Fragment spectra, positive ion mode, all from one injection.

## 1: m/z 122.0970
122.095 : 22 = C8H12N+ precursor
112.965 : 4
105.069 : 100 = C8H9+ loss of NH3
98.007 : 6
ID: The ion is C8H12N+. Eluted at 371 s.

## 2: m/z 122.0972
122.094 : 24
106.076 : 15
105.069 : 100 = C8H9+ loss of NH3
105.035 : 3
103.036 : 5
89.004 : 4
79.056 : 9 = C6H7+ loss of C2H5N
ID: The ion is C8H12N+. Eluted at 372 s.

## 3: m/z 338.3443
338.344 : 100 = C22H44NO+ precursor
321.319 : 26 = C22H41O+ loss of NH3
303.308 : 16 = C22H39+ loss of H2O + NH3
268.266 : 6 = C17H34NO+ loss of C5H10
254.250 : 9 = C16H32NO+ loss of C6H12
212.201 : 6 = C13H26NO+
170.156 : 8 = C10H20NO+
149.133 : 12 = C11H17+
142.124 : 6 = C8H16NO+
123.121 : 6
111.118 : 15 = C8H15+
111.081 : 7 = C7H11O+
100.076 : 8 = C5H10NO+
97.101 : 22 = C7H13+
95.087 : 8 = C7H11+
85.103 : 6 = C6H13+
83.086 : 17 = C6H11+
81.070 : 12 = C6H9+
ID: Likely formula C22H43NO ([M+H]+, ion C22H44NO+). Eluted at 472 s.

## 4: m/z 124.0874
124.088 : 100 = C6H10N3+ precursor
106.074 : 9
97.076 : 4 = C5H9N2+ loss of HCN
84.037 : 3
83.060 : 16 = C4H7N2+ loss of C2H3N
79.054 : 6
ID: The ion is C6H10N3+. Eluted at 480 s.

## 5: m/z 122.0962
119.021 : 5
117.955 : 14
115.935 : 4
114.969 : 5
113.965 : 26
111.970 : 7
109.944 : 4
108.958 : 7
108.023 : 9
107.949 : 5
106.073 : 9
105.070 : 100 = C8H9+ loss of NH3
99.946 : 53
97.994 : 4
90.945 : 8
89.941 : 5
88.951 : 8
79.053 : 8 = C6H7+ loss of C2H5N
ID: The ion is C8H12N+. Likely class: Benzene and substituted derivatives. Eluted at 621 s.

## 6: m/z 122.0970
122.099 : 24
117.961 : 10
113.962 : 21
111.969 : 4
108.964 : 4
106.069 : 3
105.070 : 100 = C8H9+ loss of NH3
103.051 : 7
100.943 : 4
99.949 : 39
98.004 : 6
97.942 : 4
94.078 : 8
90.945 : 9
81.932 : 5
79.052 : 3
75.948 : 4
ID: The ion is C8H12N+. Likely class: Benzene and substituted derivatives. Eluted at 622 s.

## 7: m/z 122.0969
122.098 : 33 = C8H12N+ precursor
113.965 : 19
110.040 : 7
106.075 : 12
105.931 : 6
105.070 : 100 = C8H9+ loss of NH3
105.022 : 6
104.013 : 7
103.056 : 8
99.948 : 22
96.993 : 7
80.049 : 6 = C5H6N+ loss of C3H6
ID: The ion is C8H12N+. Eluted at 652 s.

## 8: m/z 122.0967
122.097 : 44 = C8H12N+ precursor
117.949 : 6
106.075 : 6
105.070 : 100 = C8H9+ loss of NH3
104.994 : 9
80.042 : 5
ID: The ion is C8H12N+. Eluted at 653 s.

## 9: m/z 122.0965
122.094 : 28
105.070 : 100 = C8H9+ loss of NH3
99.951 : 9
98.007 : 12
95.057 : 6
ID: The ion is C8H12N+. Eluted at 686 s.

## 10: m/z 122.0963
117.953 : 4
114.955 : 4
113.962 : 16
111.042 : 8
106.081 : 11
105.070 : 100 = C8H9+ loss of NH3
105.040 : 11
99.005 : 7
94.068 : 7
90.951 : 15
ID: The ion is C8H12N+. Eluted at 755 s.

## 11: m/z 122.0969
122.099 : 20
120.025 : 6
115.962 : 7
115.943 : 6
113.966 : 14
108.958 : 18
106.076 : 9
105.888 : 6
105.069 : 100 = C8H9+ loss of NH3
105.047 : 6
99.944 : 14
98.011 : 6
97.030 : 10
91.068 : 6
90.941 : 6
79.055 : 8 = C6H7+ loss of C2H5N
75.947 : 9
ID: The ion is C8H12N+. Likely class: Benzene and substituted derivatives. Eluted at 766 s.

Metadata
Source: Staphylococcus simulans
Mass spectrometer: maXis 4G
Study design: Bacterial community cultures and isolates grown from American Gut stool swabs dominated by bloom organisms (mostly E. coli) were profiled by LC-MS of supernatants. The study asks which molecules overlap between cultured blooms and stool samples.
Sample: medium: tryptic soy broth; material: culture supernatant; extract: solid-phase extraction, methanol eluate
Data set: AMG Bloom Attack
Tags: bacteria, cultures, bloom
